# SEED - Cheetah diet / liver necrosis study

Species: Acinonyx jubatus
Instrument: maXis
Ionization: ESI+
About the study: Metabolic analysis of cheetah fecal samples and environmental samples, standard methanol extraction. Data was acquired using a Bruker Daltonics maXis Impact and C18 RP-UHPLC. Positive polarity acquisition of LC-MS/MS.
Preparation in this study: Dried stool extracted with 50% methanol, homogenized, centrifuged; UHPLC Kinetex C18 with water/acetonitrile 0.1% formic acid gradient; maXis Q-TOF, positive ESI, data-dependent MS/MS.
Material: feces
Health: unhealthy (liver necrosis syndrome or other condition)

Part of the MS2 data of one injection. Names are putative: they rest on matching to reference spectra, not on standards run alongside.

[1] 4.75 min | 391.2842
95.0858:6[C7H11+] 105.0703:9[C8H9+] 107.0856:10[C8H11+] 109.1011:6[C8H13+] 119.0858:11[C9H11+] 121.1014:8[C9H13+] 131.0856:6[C10H11+] 133.1010:12[C10H13+] 135.1165:7[C10H15+] 145.1013:17[C11H13+] 147.1168:20[C11H15+] 149.0957:6[C10H13O+] 149.1325:6[C11H17+] 157.1009:7[C12H13+] 159.1170:15[C12H15+] 161.1329:13[C12H17+] 171.1176:7[C13H15+] 173.1328:10[C13H17+] 175.1485:7[C13H19+] 185.1325:6[C14H17+] 187.1478:6[C14H19+] 199.1481:12[C15H19+] 201.1639:7[C15H21+] 207.1381:12[C13H19O2+] 213.1639:23[C16H21+] 215.1797:7[C16H23+] 227.1799:7[C17H23+] 241.1949:9[C18H25+] 247.1706:6 261.1846:7[C17H25O2+] 319.2421:12[C24H31+ loss of H8O4] 337.2525:19[C24H33O+ loss of 3 H2O] 338.2559:6 355.2633:100[C24H35O2+ loss of 2 H2O] 356.2667:22 373.2737:6[C24H37O3+ loss of H2O]
Result: Composition C24H39O4+; not identified further. Likely class: Steroids and steroid derivatives.

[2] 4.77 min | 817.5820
337.2527:7[C24H33O+] 353.2481:6[C24H33O2+] 355.2635:100[C24H35O2+] 356.2676:26 357.2712:4 371.2589:8[C24H35O3+] 372.2621:3 373.2735:38[C24H37O3+] 374.2784:10 389.2702:8[C24H37O4+] 391.2841:4 407.2787:7[C24H39O5+]
Result: Composition C48H81O10+; not identified further. Likely class: Steroids and steroid derivatives.
Possible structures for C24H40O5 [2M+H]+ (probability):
  cholic acid, CC(CCC(=O)O)C1CCC2C3C(O)CC4CC(O)CCC4(C)C3CC(O)C12C: 0.30
  not listed: 0.70

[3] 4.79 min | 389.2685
107.0854:15[C8H11+] 119.0855:15[C9H11+] 131.0850:12[C10H11+] 133.1017:16[C10H13+] 135.1165:13[C10H15+] 145.1010:24[C11H13+] 147.1169:15[C11H15+] 157.1018:21[C12H13+] 159.1168:27[C12H15+] 169.1008:12[C13H13+] 171.1170:13[C13H15+] 173.1320:17[C13H17+] 175.1123:12[C12H15O+] 183.1171:14[C14H15+] 185.1324:14[C14H17+] 197.1331:14[C15H17+] 199.1480:20[C15H19+] 209.1319:13[C16H17+] 211.1484:24[C16H19+] 223.1486:12 225.1641:12[C17H21+] 227.1435:31[C16H19O+] 229.1589:21[C16H21O+] 241.1595:14[C17H21O+] 245.1537:17[C16H21O2+] 259.1698:13[C17H23O2+] 261.1834:13 317.2258:18[C24H29+ loss of H8O4] 335.2372:49[C24H31O+ loss of 3 H2O] 336.2404:11 353.2477:100[C24H33O2+ loss of 2 H2O] 354.2506:25 355.2603:12 371.2581:55[C24H35O3+ loss of H2O] 372.2620:16 389.2673:12[C24H37O4+ (precursor)]
Result: Composition C24H37O4+; not identified further. Likely class: Steroids and steroid derivatives.

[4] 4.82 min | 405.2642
107.0858:11[C8H11+] 131.0854:9 145.1010:17[C11H13+] 147.1161:14[C11H15+] 157.1007:17[C12H13+] 159.1176:18[C12H15+] 163.1110:9[C11H15O+] 169.1004:11[C13H13+] 171.1169:9[C13H15+] 183.1166:14[C14H15+] 185.1322:17[C14H17+] 195.1167:19[C15H15+] 197.1330:20[C15H17+] 199.1488:12[C15H19+] 209.1321:15[C16H17+] 211.1476:20[C16H19+] 215.1423:9[C15H19O+] 223.1491:13 225.1256:10 225.1630:9 229.1594:13[C16H21O+] 243.1370:18 251.1792:8 305.2278:58[C23H29+] 306.2315:13 323.2366:43[C23H31O+ loss of CH6O4] 324.2401:8 333.2224:20[C24H29O+ loss of H8O4] 334.2256:9 351.2317:100[C24H31O2+ loss of 3 H2O] 352.2373:17 353.2461:22 369.2427:54[C24H33O3+ loss of 2 H2O] 370.2488:18 371.2570:14 387.2519:14[C24H35O4+ loss of H2O]
Result: 3a-7,12-diketo-cholanic-acid, C24H36O5, [M+H]+, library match (level 2). SMILES CC(CCC(=O)O)C1CCC2C3C(=O)CC4CC(O)CCC4(C)C3CC(=O)C12C

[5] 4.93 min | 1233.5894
109.0285:45[C6H5O2+] 109.0999:3 110.0320:4 127.0374:11 139.0402:4 141.0166:11 159.0298:8[C6H7O5+] 163.0636:5 169.0495:100[C8H9O4+] 170.0517:13 175.1527:3 177.1670:5 187.0599:5[C8H11O5+] 189.1676:4 191.1802:4 201.1631:6[C15H21+] 211.0577:9 215.1774:3 229.0722:46 230.0745:5 263.2015:3 289.0920:50[C12H17O8+] 290.0951:6 301.0914:4[C13H17O8+] 403.1245:5[C17H23O11+] 403.3416:5[C23H47O5+] 421.1362:5[C17H25O12+] 421.3450:18 422.3468:5 439.3565:46[C30H47O2+] 440.3579:12 441.3688:3 457.3661:22 458.3740:14[C30H50O3+•] 615.3879:5 813.4674:3
Result: Likely formula C59H92O27 ([M+H]+, ion C59H93O27+). Likely class: Organooxygen compounds.
Possible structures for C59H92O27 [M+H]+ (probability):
  CC(=O)OCC1OC(OC2C(O)COC(OC3C(O)C(C)(C)CC4C5=CCC6C7(C)CCC(OC8OC(C(=O)O)C(O)C(O)C8OC8OC(CO)C(O)C(O)C8O)C(C)(CO)C7CCC6(C)C5(C)CCC43C)C2O)C(O)C(OC(C)=O)C1OC(C)=O (in silico): 0.12
  CC(=O)OCC1OC(OC2C(O)COC(OC3C(O)C(C)(C)CC4C5=CCC6C7(C)CCC(OC8OC(C(=O)O)C(O)C(O)C8OC8OC(CO)C(O)C(O)C8O)C(C)(CO)C7CCC6(C)C5(C)CCC43C)C2O)C(OC(C)=O)C(OC(C)=O)C1O (in silico): 0.05
  not listed: 0.83

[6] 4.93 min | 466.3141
76.0396:5[C2H6NO2+] 133.1008:5[C10H13+] 147.1169:6[C11H15+] 157.1004:9[C12H13+] 158.0814:21[C7H12NO3+] 159.1182:11 161.1328:7[C12H17+] 171.1171:8[C13H15+] 183.1206:5 185.1321:5[C14H17+] 198.1127:8 199.1483:15[C15H19+] 201.1642:6[C15H21+] 209.1325:23[C16H17+] 211.1480:13[C16H19+] 213.1635:20[C16H21+] 215.1810:6 223.1488:5[C17H19+] 225.1638:9[C17H21+] 227.1427:29[C16H19O+] 227.1794:11 228.1486:6 229.1571:8 237.1634:5[C18H21+] 241.1951:8[C18H25+] 243.1738:9[C17H23O+] 295.2423:9 309.2572:7[C23H33+] 319.2413:41[C24H31+] 320.2448:11 337.2527:86[C24H33O+] 338.2553:23 412.2842:100[C26H38NO3+ loss of 3 H2O] 413.2876:36 414.2954:6 430.2926:8
Result: C26H43NO6, [M+H]+: glycocholic acid or an isomer (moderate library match). CC(CCC(O)=NCC(=O)O)C1CCC2C3C(O)CC4CC(O)CCC4(C)C3CC(O)C12C The spectrum does not separate it from glycohyocholic acid (CC(CCC(=O)NCC(=O)O)C1CCC2C3C(O)C(O)C4CC(O)CCC4(C)C3CCC12C). (Lipids and lipid-like molecules > Steroids and steroid derivatives)

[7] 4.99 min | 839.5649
373.2750:3 429.2605:7[C24H38NaO5+] 430.2708:3 431.2773:100[C24H40NaO5+] 432.2812:24 433.2834:5 449.2885:18 450.2983:5
Result: Composition C48H80NaO10+; not identified further. Likely class: Steroids and steroid derivatives.

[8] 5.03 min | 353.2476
119.0860:14[C9H11+] 143.0854:82[C11H11+] 145.1013:76[C11H13+] 155.0862:18[C12H11+] 157.1012:60[C12H13+] 169.1013:50[C13H13+] 170.1084:28[C13H14+•] 171.1168:40[C13H15+] 183.1171:51[C14H15+] 184.1234:18 185.1326:51[C14H17+] 195.1169:14[C15H15+] 196.1252:31[C15H16+•] 197.1328:29[C15H17+] 199.1474:37[C15H19+] 209.1329:63[C16H17+] 210.1385:22 211.1477:17[C16H19+] 223.1485:19[C17H19+] 225.1639:61[C17H21+] 227.1429:55[C16H19O+] 235.1478:100[C18H19+] 236.1516:20 245.1539:69[C16H21O2+] 249.1631:23[C19H21+] 253.1586:58[C18H21O+] 254.1615:12 261.1644:13 271.1686:54[C18H23O2+ loss of C6H10] 283.1707:14[C19H23O2+ loss of C5H10] 285.1845:29[C19H25O2+ loss of C5H8] 297.1847:68[C20H25O2+ loss of C4H8] 311.2021:19[C21H27O2+ loss of C3H6] 317.2258:42[C24H29+ loss of 2 H2O] 335.2362:43[C24H31O+ loss of H2O] 353.2471:55[C24H33O2+ (precursor)]
Result: Composition C24H33O2+; not identified further. Likely class: Steroids and steroid derivatives.

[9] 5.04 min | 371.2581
105.0700:13[C8H9+] 107.0859:10[C8H11+] 119.0850:11[C9H11+] 131.0860:12[C10H11+] 133.1009:18[C10H13+] 143.0858:18[C11H11+] 145.1012:19[C11H13+] 147.1169:16[C11H15+] 157.1013:30[C12H13+] 159.1169:24[C12H15+] 169.1013:15[C13H13+] 171.1169:13[C13H15+] 173.1326:11[C13H17+] 175.1115:12[C12H15O+] 183.1176:19[C14H15+] 185.1335:18[C14H17+] 197.1326:35[C15H17+] 199.1486:23[C15H19+] 209.1324:20[C16H17+] 211.1480:24[C16H19+] 213.1637:11[C16H21+] 223.1481:13[C17H19+] 225.1636:15[C17H21+] 227.1434:27[C16H19O+] 229.1582:13[C16H21O+] 241.1595:14[C17H21O+] 243.1749:13[C17H23O+] 281.1909:12[C20H25O+ loss of C4H10O2] 293.2269:10[C22H29+ loss of C2H6O3] 311.2006:14[C21H27O2+ loss of C3H8O] 317.2256:25[C24H29+ loss of 3 H2O] 335.2368:78[C24H31O+ loss of 2 H2O] 336.2404:20 353.2475:100[C24H33O2+ loss of H2O] 354.2513:25 371.2574:39[C24H35O3+ (precursor)]
Result: Composition C24H35O3+; not identified further. Likely class: Steroids and steroid derivatives.

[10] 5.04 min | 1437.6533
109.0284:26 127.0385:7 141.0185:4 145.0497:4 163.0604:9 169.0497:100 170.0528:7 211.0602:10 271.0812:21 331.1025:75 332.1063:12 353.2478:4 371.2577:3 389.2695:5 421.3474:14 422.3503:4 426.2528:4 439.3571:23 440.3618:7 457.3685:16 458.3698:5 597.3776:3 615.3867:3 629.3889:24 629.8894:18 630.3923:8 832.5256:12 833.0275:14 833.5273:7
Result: C67H104O33, [M+H]+: soyasaponin Ab or an isomer (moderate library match). CC(=O)OCC1OC(OC2C(O)COC(OC3C(O)C(C)(C)CC4C5=CCC6C7(C)CCC(OC8OC(C(=O)O)C(O)C(O)C8OC8OC(CO)C(O)C(O)C8OC8OC(CO)C(O)C(O)C8O)C(C)(CO)C7CCC6(C)C5(C)CCC43C)C2O)C(OC(C)=O)C(OC(C)=O)C1OC(C)=O

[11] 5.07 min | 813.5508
243.1373:4[C16H19O2+] 245.1533:8[C16H21O2+] 271.1705:10[C18H23O2+] 307.2426:5[C23H31+] 317.2258:3 335.2371:20[C24H31O+] 336.2417:5 353.2478:100[C24H33O2+] 354.2517:26 355.2567:4 371.2589:47[C24H35O3+] 372.2619:12 389.2688:56[C24H37O4+] 390.2727:15 407.2790:28[C24H39O5+] 408.2814:9
Result: Composition C48H77O10+; not identified further. Likely class: Steroids and steroid derivatives.

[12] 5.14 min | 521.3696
90.0567:4 97.0777:4 109.0768:11[C6H9N2+] 109.1034:4 121.1005:3 124.0881:7 126.1009:8 142.9395:12 144.9350:4 148.0010:4 153.0663:4[C7H9N2O2+] 162.1002:4 170.0931:64[C7H12N3O2+] 171.0949:9 180.1106:9 197.1399:23[C9H17N4O+] 198.1428:3 224.1048:9[C12H16O4+•] 225.1103:4 241.1299:84[C10H17N4O3+] 242.1327:13 243.1372:4 395.2561:5[C21H35N2O5+] 445.2295:5 447.2948:4 459.3676:7 460.3705:5 503.2901:3 503.3585:82[C28H47N4O4+ loss of H2O] 504.3643:26 505.3636:5 519.3190:10 521.3695:100[C28H49N4O5+ (precursor)]
Result: Likely formula C28H48N4O5 ([M+H]+, ion C28H49N4O5+).
Possible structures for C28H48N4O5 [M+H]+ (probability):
  CCCCCCC(O)CC=CCCCCCCCC(=O)NCCC(=O)NC(Cc1cncn1C)C(=O)O (in silico): 0.14
  not listed: 0.86

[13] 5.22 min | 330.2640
85.0288:100[C4H5O2+] 127.0387:5[C6H7O3+] 144.1022:11[C7H14NO2+] 149.0588:6 169.1600:7 208.0980:5 238.1097:5 271.1908:14[C15H27O4+ loss of C3H9N] 298.1285:4 330.2622:29[C18H36NO4+ (precursor)]
Result: Level 3: CAR 11:0 | C18H35NO4 | [M+H]+.

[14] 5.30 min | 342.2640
73.0290:4 85.0285:100[C4H5O2+] 86.0315:5 107.0858:3 144.1028:13[C7H14NO2+] 157.0500:22[C7H9O4+] 163.1468:3 181.1599:10[C12H21O+] 199.1699:5[C12H23O2+] 283.1905:21[C16H27O4+ loss of C3H9N] 284.1948:4 342.2636:30[C19H36NO4+ (precursor)]
Result: Level 3: CAR 12:1 | C19H35NO4 | [M+H]+.

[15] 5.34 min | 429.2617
105.0689:5 107.0853:7[C8H11+] 119.0858:6[C9H11+] 131.0853:5[C10H11+] 133.1011:8[C10H13+] 135.1176:5[C10H15+] 145.1015:9[C11H13+] 147.1171:15[C11H15+] 159.1177:16[C12H15+] 161.1325:13[C12H17+] 173.1323:5[C13H17+] 175.1470:5 185.1332:6[C14H17+] 199.1491:8[C15H19+] 207.1382:10 211.1473:7 213.1641:15[C16H21+] 221.1528:5 227.1425:5[C16H19O+] 227.1797:5[C17H23+] 229.1587:4[C16H21O+] 231.1733:5 245.1547:8[C16H21O2+] 247.1683:19 248.1754:4 259.1706:5[C17H23O2+] 261.1845:13[C17H25O2+] 337.2516:6 355.2636:100[C24H35O2+ loss of H3NaO3] 356.2677:41 373.2733:40 374.2784:11 393.2099:5 411.2215:17 412.2230:5 429.2587:53[C24H38NaO5+ (precursor)]
Result: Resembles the [M+Na]+ spectrum of 3a,4b,7a-trihydroxy-5b-cholanoic acid (CC(CCC(=O)O)C1CCC2C3C(O)CC4C(O)C(O)CCC4(C)C3CCC12C, m/z 431.2768); the precursor differs by -H2. 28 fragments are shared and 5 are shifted. Formula C24H38O5, [M+Na]+. Likely change: two fewer hydrogens (one more ring or double bond). Treat the relationship as a lead only.

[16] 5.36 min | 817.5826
337.2534:4[C24H33O+] 355.2639:100[C24H35O2+] 356.2674:27 357.2704:3 373.2744:63[C24H37O3+] 374.2776:18
Result: Composition C48H81O10+; not identified further. Likely class: Steroids and steroid derivatives.
Possible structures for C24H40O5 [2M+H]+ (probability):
  cholic acid, CC(CCC(=O)O)C1CCC2C3C(O)CC4CC(O)CCC4(C)C3CC(O)C12C: 0.30
  not listed: 0.70

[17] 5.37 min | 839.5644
355.2640:13[C24H35O2+] 356.2673:8 373.2746:8[C24H37O3+] 374.2780:6 431.2775:100[C24H40NaO5+] 432.2812:28 433.2841:4 449.2881:6[C24H42NaO6+] 839.5637:3[C48H80NaO10+ (precursor)]
Result: Composition C48H80NaO10+; not identified further. Likely class: Steroids and steroid derivatives.

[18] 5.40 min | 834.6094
337.2538:4[C24H33O+] 355.2641:99[C24H35O2+] 356.2674:26 357.2731:5 373.2745:100[C24H37O3+] 374.2779:26 375.2780:3 391.2859:9[C24H39O4+] 426.3221:31[C24H44NO5+] 427.3266:9 431.2784:34[C26H39O5+] 432.2847:3 817.5786:4
Result: Composition C48H84NO10+; not identified further.
